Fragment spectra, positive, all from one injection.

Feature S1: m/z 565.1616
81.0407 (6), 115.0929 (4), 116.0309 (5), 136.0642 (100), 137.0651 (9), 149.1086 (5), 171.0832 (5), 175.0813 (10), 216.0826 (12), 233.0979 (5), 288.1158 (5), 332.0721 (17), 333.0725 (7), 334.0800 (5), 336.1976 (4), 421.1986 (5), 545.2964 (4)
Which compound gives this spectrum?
Ion C20H26N10O8P+, likely [M+H]+ of C20H25N10O8P; structure open. It comes off at 144 s.
Structure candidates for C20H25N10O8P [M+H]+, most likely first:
  dApdA, Nc1ncnc2c1ncn2C1CC(O)C(COP(=O)(O)OC2CC(n3cnc4c(N)ncnc43)OC2CO)O1: 0.26
  Nc1ncnc2c1ncn2C1CC(O)C(COP(=O)(O)OCC2OC(n3cnc4c(N)ncnc43)CC2O)O1: 0.19
  none of these: 0.55

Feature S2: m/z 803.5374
86.0859 (6), 184.0708 (20), 285.1869 (6, C19H25O2+), 292.1581 (6), 336.1832 (6), 357.2823 (9), 358.2759 (7), 373.2718 (6, C22H38NaO3+), 375.2998 (7), 376.2317 (6), 391.2812 (13, C22H40NaO4+), 395.2690 (6), 397.2667 (6), 410.1935 (6), 411.2511 (14, C24H36NaO4+), 413.2651 (100, C24H38NaO4+), 414.2657 (39), 415.2723 (24), 415.3117 (9), 416.2476 (6), 462.3257 (6), 505.3042 (7), 521.2736 (6), 536.3225 (6), 588.1343 (6), 661.2083 (6)
What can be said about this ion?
The ion is C48H76NaO8+. It comes off at 342 s.

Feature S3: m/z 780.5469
184.0745 (100, C5H15NO4P+), 185.0579 (3), 185.0794 (11), 455.3312 (50), 456.3351 (15), 457.3366 (4)
Identity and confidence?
Fragments are those of a phosphatidylcholine. Mass fits PC 36:5, C44H78NO8P, as [M+H]+. It comes off at 443 s.

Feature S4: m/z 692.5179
86.0992 (4), 110.1035 (6), 133.0871 (3), 135.0051 (6), 176.0684 (4), 177.0787 (4), 183.0716 (5), 184.0740 (100, C5H15NO4P+), 209.0495 (4), 209.0824 (7), 214.1272 (4), 221.0810 (4, C12H13O4+), 237.1179 (6), 270.9784 (5), 289.2010 (4), 294.0814 (4), 308.1461 (5), 335.2540 (16), 336.1193 (4), 337.1554 (5, C18H26O4P+), 339.1308 (4), 339.1698 (6), 348.2911 (8, C22H38NO2+), 352.2510 (4), 356.2421 (3), 367.1361 (4), 377.2660 (32), 378.2619 (12), 549.4955 (9), 553.3279 (4), 689.4597 (7)
Identity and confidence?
Lipid: PC 29:0 (C37H74NO8P, [M+H]+). It comes off at 474 s.

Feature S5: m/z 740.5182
95.0893 (5), 103.0787 (6), 110.0758 (6), 121.0616 (6), 133.0867 (9), 133.1040 (7), 134.9997 (8), 140.0686 (16), 145.1269 (5), 146.9844 (7, C4H4O4P+), 147.1154 (5), 147.9881 (5), 167.0737 (5), 177.1181 (14), 184.0731 (100, C5H15NO4P+), 194.1225 (5), 212.0346 (5), 296.1519 (7), 297.1004 (6), 307.2695 (9), 313.2743 (13, C19H37O3+), 314.2800 (7), 317.1212 (6), 321.2299 (5), 330.2607 (6), 338.1346 (5), 371.1299 (6), 408.2764 (6, C23H38NO5+), 474.3249 (6), 478.4277 (5, C30H56NO3+), 593.2625 (6), 599.4982 (47), 600.5084 (11), 633.4335 (6), 737.4395 (8)
Best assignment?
The ion is C41H75NO8P+. Likely class: Glycerophospholipids. It comes off at 491 s.

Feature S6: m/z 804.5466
111.0855 (4), 133.0796 (4), 143.1071 (5, C8H15O2+), 146.9860 (37), 184.0742 (100, C5H15NO4P+), 185.0823 (8), 189.1478 (4), 191.1291 (4), 195.1287 (4), 208.1621 (6), 209.1391 (4), 235.1574 (4), 244.1954 (4), 263.2485 (5), 270.9801 (4), 314.9935 (5), 316.2234 (4), 461.1867 (4), 510.9846 (4), 520.4982 (4), 561.3193 (4), 599.5103 (8), 600.4990 (5, C38H66NO4+), 605.5488 (4, C39H73O4+), 620.4797 (4), 621.4996 (13, C38H70O4P+), 622.4957 (7, C37H69NO4P+), 623.4797 (5, C37H68O5P+), 624.4645 (5, C39H62NO5+), 727.4067 (4), 745.4883 (11), 746.4964 (4), 747.4901 (10), 748.5037 (4), 801.4847 (4), 804.5506 (21, C46H79NO8P+ (precursor))
Which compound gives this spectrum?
Ion C46H79NO8P+, likely [M+H]+ of C46H78NO8P; structure open. Likely class: Glycerophospholipids. It comes off at 516 s.

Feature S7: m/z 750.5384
81.0733 (7), 93.0767 (8), 95.0927 (7), 119.0882 (14), 133.0881 (14), 145.1043 (9), 146.9849 (24, C4H4O4P+), 147.1186 (17), 149.1303 (9), 163.1140 (7), 164.0129 (11), 184.0745 (59, C5H15NO4P+), 191.1280 (17, C9H19O4+), 203.1767 (13), 205.1474 (8), 269.2324 (9), 279.2656 (13), 280.2656 (8), 287.2330 (13), 361.2723 (100, C23H37O3+), 362.2823 (24, C19H41NO3P+), 364.2591 (13), 385.2743 (76, C25H37O3+), 386.2768 (17), 387.2834 (8), 390.2735 (28), 569.4557 (8), 606.4941 (7), 609.5233 (20), 610.5294 (11), 693.4455 (8), 703.4548 (7), 704.4688 (14), 705.4870 (7, C41H70O7P+), 747.5134 (12), 748.5276 (11)
Identity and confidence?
The ion is C43H77NO7P+. Likely class: Glycerophospholipids. It comes off at 534 s.

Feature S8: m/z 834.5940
86.1002 (4), 89.0691 (4), 103.0823 (5), 107.0746 (3), 131.0779 (4), 133.0874 (9), 146.9858 (4), 147.1034 (4), 159.1339 (4), 177.1111 (8), 181.0837 (4), 184.0744 (100, C5H15NO4P+), 185.0789 (11), 201.1247 (3), 207.9985 (7), 212.1566 (3), 479.2532 (3), 651.5316 (6, C36H76O7P+), 670.6318 (4), 768.4892 (17), 769.4922 (7), 773.5058 (5), 832.5709 (8)
What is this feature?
Lipid PC 40:6 (C48H84NO8P, [M+H]+); chains and positions are not fixed. It comes off at 579 s.

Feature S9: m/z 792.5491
86.1045 (9), 101.0679 (5), 123.1192 (6), 134.0933 (5), 146.9806 (8), 147.1032 (13), 164.0103 (11, C4H7NO4P+), 166.1335 (5), 175.1002 (5), 177.1127 (14), 184.0744 (100, C5H15NO4P+), 185.0764 (6), 186.1069 (5), 191.1279 (5, C9H19O4+), 193.1239 (6), 211.0648 (6), 219.1828 (5), 251.1199 (7), 255.1164 (5, C20H15+), 267.1191 (5), 339.2917 (7), 351.1696 (5), 436.1953 (5), 489.2993 (8, C25H46O7P+), 590.7934 (5), 609.4896 (6), 623.3812 (5), 651.5347 (28, C43H71O4+), 652.5329 (10, C42H70NO4+), 666.4882 (5, C38H69NO6P+), 669.4573 (5), 725.5867 (5), 728.5330 (8), 789.6165 (6), 790.5668 (11), 792.5480 (10, C45H79NO8P+ (precursor))
Best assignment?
The ion is C45H79NO8P+. It comes off at 614 s.

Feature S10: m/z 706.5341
137.0591 (5, C8H9O2+), 174.9957 (6), 175.0332 (6), 175.1095 (6), 184.0723 (100), 185.0798 (10), 197.0803 (6, C10H13O4+), 226.9569 (13), 270.9772 (10), 277.1455 (9), 293.0117 (5), 299.9852 (5), 301.9558 (5), 304.8670 (6), 308.1485 (6, C16H22NO5+), 313.1610 (6), 344.1072 (5), 393.1764 (7), 395.2037 (6), 419.1414 (5), 419.1947 (6), 447.2245 (5), 495.2523 (9), 519.2192 (6), 551.3244 (8), 607.3926 (10), 637.4821 (11, C34H70O8P+), 638.4701 (9)
What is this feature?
Lipid: PC 30:0 (C38H76NO8P, [M+H]+). It comes off at 677 s.

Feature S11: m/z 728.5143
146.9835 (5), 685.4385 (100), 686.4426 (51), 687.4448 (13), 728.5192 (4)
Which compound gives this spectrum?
No confident match or formula. It comes off at 717 s.

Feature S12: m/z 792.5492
105.0749 (5), 107.0924 (4), 120.9689 (6, C2H2O4P+), 133.1063 (5), 135.1196 (5), 137.1104 (4), 146.9845 (27, C4H4O4P+), 161.0972 (4), 164.0096 (15), 164.9924 (5), 167.9814 (4), 173.0245 (5), 184.0745 (100, C5H15NO4P+), 185.0806 (6), 195.0945 (5), 211.0941 (4), 214.1715 (4), 249.2410 (4), 255.1378 (4, C17H19O2+), 267.2713 (5), 354.2737 (5), 385.2689 (7), 386.2708 (4, C24H36NO3+), 609.4645 (4), 648.4905 (6), 649.5084 (4), 650.5422 (6), 651.5310 (61), 652.5347 (25), 653.5532 (12, C43H73O4+), 666.4794 (5), 669.4230 (5), 728.5103 (14), 789.4438 (6), 790.5460 (7), 792.5477 (4)
Identity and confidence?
The ion is C45H79NO8P+. Likely class: Glycerophospholipids. It comes off at 789 s.

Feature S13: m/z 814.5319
95.0882 (3), 112.0549 (3), 120.9682 (5, C2H2O4P+), 125.0027 (3), 146.9855 (11), 164.0099 (16), 177.1154 (3), 184.0751 (100, C12H10NO+), 185.0796 (8), 207.9964 (16), 263.2063 (4), 327.2110 (4, C25H27+), 336.9244 (4), 341.2999 (13), 539.2812 (3), 605.5414 (4), 627.5287 (18), 628.5292 (9), 629.4787 (3), 629.5410 (7), 630.5117 (3), 651.5363 (4), 673.5177 (20, C43H70NaO4+), 674.5221 (16), 744.5032 (4), 753.4844 (8, C43H71NaO7P+), 754.4833 (12, C42H70NNaO7P+), 754.5420 (5, C42H77NO8P+), 755.4978 (4, C43H73NaO7P+), 771.4811 (11, C42H71NNaO8P+•), 772.5069 (10, C43H74NaO8P+•), 804.5484 (4), 810.5869 (6), 811.5735 (4), 812.5608 (7), 814.5372 (26, C45H78NNaO8P+ (precursor))
What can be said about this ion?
The ion is C45H78NNaO8P+. Likely class: Glycerophospholipids. This ion alone may not settle the call. It comes off at 791 s.

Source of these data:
Organism: Mus musculus
Acquired on: maXis 4G
Sample: material: feces; extract: methanol-water (7:3); treatment: taurocholic acid gavage
Data set: Bile acids gavage experiment
